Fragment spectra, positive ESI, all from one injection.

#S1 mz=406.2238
strong (>30%): 138.055 [C7H8NO2+] 182.081 [C9H12NO3+] 265.178 342.206 [C21H28NO3+] 360.217 [C21H30NO4+] 387.215 388.214 406.228
medium (5-30%): 74.060 [C3H8NO+] 152.071 [C8H10NO2+] 156.065 [C7H10NO3+] 161.133 [C12H17+] 164.071 [C9H10NO2+] 170.081 [C8H12NO3+] 173.132 [C13H17+] 199.148 [C15H19+] 200.092 [C9H14NO4+] 266.181 298.180 [C19H24NO2+] 316.191 [C19H26NO3+] 344.186 [C20H26NO4+] 389.222
Assignment: Likely formula C22H31NO6 ([M+H]+, ion C22H32NO6+). tR 221 s.

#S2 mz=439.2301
strong (>30%): 319.188 [C17H28NaO4+] 403.209 421.220 [C21H34NaO7+] 439.231 [C21H36NaO8+ (precursor)]
medium (5-30%): 125.021 [C4H6NaO3+] 320.192 404.213
weak (<5%): 267.175 287.070 289.077 299.071 315.065 316.072 317.075 318.079 359.222 419.176 420.210 422.224
Assignment: Likely formula C21H36O8 ([M+Na]+, ion C21H36NaO8+). tR 221 s.
Ranked candidates for C21H36O8 [M+Na]+: 0.12 CC1CC2(CO2)C(O)C(C)C(O)C(C)C(=O)OC(C(C)O)C(C)C(O)C(C)C1=O | 0.04 CCC1OC(=O)C(C)C(O)C(C)C(=O)C(C)(O)CC(C)C(=O)C(C)C(O)C1(C)O (in silico) | 0.84 something else

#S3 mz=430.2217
strong (>30%): 159.117 [C12H15+] 162.055 [C9H8NO2+] 164.071 [C9H10NO2+] 190.086 [C11H12NO2+] 208.097 [C11H14NO3+] 298.180 [C19H24NO2+] 340.191 [C21H26NO3+]
medium (5-30%): 121.065 [C8H9O+] 136.076 [C8H10NO+] 147.081 [C10H11O+] 148.076 [C9H10NO+] 160.120 191.070 [C11H11O3+] 214.107 [C10H16NO4+] 216.123 [C10H18NO4+] 299.184 312.196 [C20H26NO2+] 341.195 368.185 [C22H26NO4+] 394.201 [C24H28NO4+] 412.212 [C24H30NO5+] 412.285
Assignment: Composition C24H32NO6+; not identified further. tR 223 s.

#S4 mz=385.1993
strong (>30%): 245.151 [C14H22NaO2+] 385.199 [C21H30NaO5+ (precursor)]
medium (5-30%): 227.141 [C14H20NaO+] 367.188 [C21H28NaO4+]
weak (<5%): 81.070 [C6H9+] 84.081 86.097 95.086 [C7H11+] 123.117 [C9H15+] 137.058 [C6H10NaO2+] 145.050 [C6H9O4+] 152.070 159.117 [C12H15+] 163.037 [C7H8NaO3+] 202.108 229.119 239.139 246.155 261.107 337.159 343.163 368.190
Assignment: Likely formula C21H30O5 ([M+Na]+, ion C21H30NaO5+). tR 223 s.

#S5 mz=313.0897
strong (>30%): 313.089 [C12H18NaO8+ (precursor)]
medium (5-30%): 99.044 [C5H7O2+] 155.031 [C5H8NaO4+] 159.065 [C7H11O4+] 181.047 [C7H10NaO4+]
weak (<5%): 67.054 [C5H7+] 69.070 [C5H9+] 72.081 81.070 [C6H9+] 84.081 91.054 [C7H7+] 95.086 [C7H11+] 121.076 123.117 [C9H15+] 143.094 145.050 [C6H9O4+] 151.073 [C7H12NaO2+] 159.117 202.108 211.145 273.075 294.140
Assignment: Likely formula C12H18O8 ([M+Na]+, ion C12H18NaO8+). tR 225 s.

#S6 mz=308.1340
strong (>30%): 159.065 [C7H11O4+]
medium (5-30%): 81.070 [C6H9+] 84.081 99.044 [C5H7O2+] 112.076 123.117 [C9H15+] 140.071 286.087
weak (<5%): 69.070 95.086 102.091 107.086 115.039 125.096 [C8H13O+] 135.044 143.094 160.069 180.102 202.107 208.097 242.097 291.197
Assignment: Composition C12H22NO8+; not identified further. tR 225 s.

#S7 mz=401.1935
strong (>30%): 383.183 [C21H28NaO5+] 401.194 [C21H30NaO6+ (precursor)]
medium (5-30%): 163.037 [C7H8NaO3+] 243.136 [C14H20NaO2+] 261.146 [C14H22NaO3+]
weak (<5%): 81.070 95.086 107.086 133.101 145.101 151.037 151.073 159.117 176.032 201.164 232.094 244.139 247.167 262.150 319.154 347.221 384.187
Assignment: Likely formula C21H30O6 ([M+Na]+, ion C21H30NaO6+). tR 225 s.

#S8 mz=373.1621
strong (>30%): 193.047 [C8H10NaO4+] 203.105 [C11H16NaO2+] 373.162 [C19H26NaO6+ (precursor)]
medium (5-30%): 265.086 319.154 [C18H23O5+] 337.164 [C18H25O6+]
weak (<5%): 81.070 99.044 119.086 133.101 161.096 [C11H13O+] 175.112 177.127 [C12H17O+] 179.107 [C11H15O2+] 194.051 204.108 219.099 234.073 255.138 301.143 [C18H21O4+] 320.159 327.168
Assignment: Likely formula C19H26O6 ([M+Na]+, ion C19H26NaO6+). tR 226 s.

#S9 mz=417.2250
strong (>30%): 247.167 [C14H24NaO2+] 417.227 [C22H34NaO6+ (precursor)]
medium (5-30%): 193.047 [C8H10NaO4+] 248.170
weak (<5%): 134.096 159.117 187.148 201.164 345.206 363.218 395.138 399.175
Assignment: Likely formula C22H34O6 ([M+Na]+, ion C22H34NaO6+). Class: Prenol lipids. tR 229 s.
Ranked candidates for C22H34O6 [M+Na]+: 0.44 Guignardone W, COC1CC(O)C2=C(CC3C(C(C)=CCC(O)C(C)(C)O)CCC3(C)O2)C1=O | 0.56 something else

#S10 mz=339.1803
strong (>30%): 99.044 [C5H7O2+] 133.101 [C10H13+] 161.096 [C11H13O+] 177.127 [C12H17O+] 179.107 [C11H15O2+] 191.055 [C7H11O6+] 193.123 [C12H17O2+] 267.138 [C18H19O2+] 285.149 [C18H21O3+] 303.159 [C18H23O4+] 321.169 [C18H25O5+]
medium (5-30%): 119.086 [C9H11+] 145.101 [C11H13+] 159.117 [C12H15+] 175.112 [C12H15O+] 195.138 [C12H19O2+] 203.107 [C13H15O2+] 225.127 [C16H17O+] 239.143 [C17H19O+] 243.138 [C16H19O2+] 249.127 [C18H17O+] 257.154 [C17H21O2+]
Assignment: Composition C18H27O6+; not identified further. tR 230 s.

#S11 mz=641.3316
strong (>30%): 285.149 [C18H21O3+] 303.159 [C18H23O4+] 321.170 [C18H25O5+]
medium (5-30%): 102.091 121.101 [C9H13+] 123.044 [C7H7O2+] 141.055 [C7H9O3+] 145.101 [C11H13+] 161.096 [C11H13O+] 163.112 [C11H15O+] 175.112 [C12H15O+] 181.122 [C11H17O2+] 239.143 [C17H19O+] 243.138 [C16H19O2+] 249.128 [C18H17O+] 257.154 [C17H21O2+] 267.138 [C18H19O2+] 322.173
weak (<5%): 179.107 [C11H15O2+] 193.122 258.171 460.239
Assignment: Composition C36H49O10+; not identified further. tR 231 s.

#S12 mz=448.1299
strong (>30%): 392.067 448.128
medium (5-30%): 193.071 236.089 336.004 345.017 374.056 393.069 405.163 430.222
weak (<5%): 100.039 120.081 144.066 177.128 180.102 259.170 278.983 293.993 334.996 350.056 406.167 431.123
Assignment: Not annotated. tR 234 s.

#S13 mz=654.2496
strong (>30%): 457.145
medium (5-30%): 278.050 [C8H7F3N5O3+] 439.134 456.150 [C19H21F3N5O5+] 458.147 636.239 [C28H33F3N7O7+]
weak (<5%): 124.039 138.091 180.102 260.039 277.055 279.052 296.061 362.072 363.140 400.074 401.082 415.134 440.136 442.085 637.240
Assignment: Formula C28H34F3N7O8 ([M+H]+), rings plus double bonds: 14. No structure assigned. tR 235 s.

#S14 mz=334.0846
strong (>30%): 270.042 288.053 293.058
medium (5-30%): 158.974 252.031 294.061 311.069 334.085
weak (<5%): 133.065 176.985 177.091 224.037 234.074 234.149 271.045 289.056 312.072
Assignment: No confident match or formula. tR 238 s.

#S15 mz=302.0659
strong (>30%): 261.110 284.055 [C15H10NO5+] 302.066 [C15H12NO6+ (precursor)]
medium (5-30%): 256.061 [C14H10NO4+] 285.059
weak (<5%): 213.042 217.120 222.973 224.034 228.066 [C13H10NO3+] 231.065 238.050 241.037 242.045 256.103 259.047 262.113 269.032 270.040 274.071 279.119 289.058
Assignment: Likely formula C15H11NO6 ([M+H]+, ion C15H12NO6+). tR 239 s.

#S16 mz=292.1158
strong (>30%): 257.081 260.089 [C12H15NNaO4+]
medium (5-30%): 81.070 [C6H9+] 95.085 [C7H11+] 123.080 [C8H11O+] 160.037 [C7H7NNaO2+] 229.086 261.093 275.092 292.116 [C13H19NNaO5+ (precursor)]
weak (<5%): 67.054 107.085 123.043 [C5H8NaO2+] 167.034 193.050 232.095 239.070 270.041 273.113 273.186 275.200 288.053
Assignment: Likely formula C13H19NO5 ([M+Na]+, ion C13H19NNaO5+). tR 245 s.

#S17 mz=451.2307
strong (>30%): 419.204 [C21H32NaO7+]
medium (5-30%): 319.188 [C17H28NaO4+] 420.207 422.194 451.229 [C22H36NaO8+ (precursor)]
weak (<5%): 111.080 123.055 192.026 236.089 239.079 271.167 272.081 289.178 301.177 324.121 347.146 394.072 401.193 415.173 433.178 433.225 434.192
Assignment: Likely formula C22H36O8 ([M+Na]+, ion C22H36NaO8+). tR 250 s.

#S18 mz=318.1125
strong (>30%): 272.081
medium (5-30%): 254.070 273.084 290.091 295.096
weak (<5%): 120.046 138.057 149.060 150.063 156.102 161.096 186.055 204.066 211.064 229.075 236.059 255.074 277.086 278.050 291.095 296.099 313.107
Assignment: No confident match or formula. tR 252 s.

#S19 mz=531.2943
strong (>30%): 531.293 [C28H44NaO8+ (precursor)]
medium (5-30%): 345.167 [C18H26NaO5+] 403.209 [C21H32NaO6+] 499.267 [C27H40NaO7+]
weak (<5%): 81.070 95.047 138.065 151.073 165.089 198.113 346.171 387.214 404.213 405.214 455.241 473.251 [C25H38NaO7+] 474.255 481.257 500.270 513.285
Assignment: Likely formula C28H44O8 ([M+Na]+, ion C28H44NaO8+). Class: Steroids and steroid derivatives. tR 253 s.

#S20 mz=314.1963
strong (>30%): 155.070 [C8H11O3+] 173.096 215.143 [C15H19O+] 233.154 [C15H21O2+] 243.138 [C16H19O2+] 251.164 [C15H23O3+] 261.149 [C16H21O3+] 272.092 279.159 [C16H23O4+] 297.170 [C16H25O5+]
medium (5-30%): 95.086 [C7H11+] 97.101 [C7H13+] 107.086 [C8H11+] 119.086 [C9H11+] 145.101 [C11H13+] 173.132 [C13H17+] 177.090 187.148 [C14H19+] 197.133 [C15H17+] 205.159 [C14H21O+] 221.117 [C13H17O3+] 262.152
Assignment: Likely formula C16H24O5 ([M+NH4]+, ion C16H28NO5+). tR 257 s.

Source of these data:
Sample origin: Alternaria
Instrument: Q Exactive
This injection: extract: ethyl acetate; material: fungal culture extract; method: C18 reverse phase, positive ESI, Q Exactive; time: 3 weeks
Data set: Chemical and Genetic Fungal Diversity
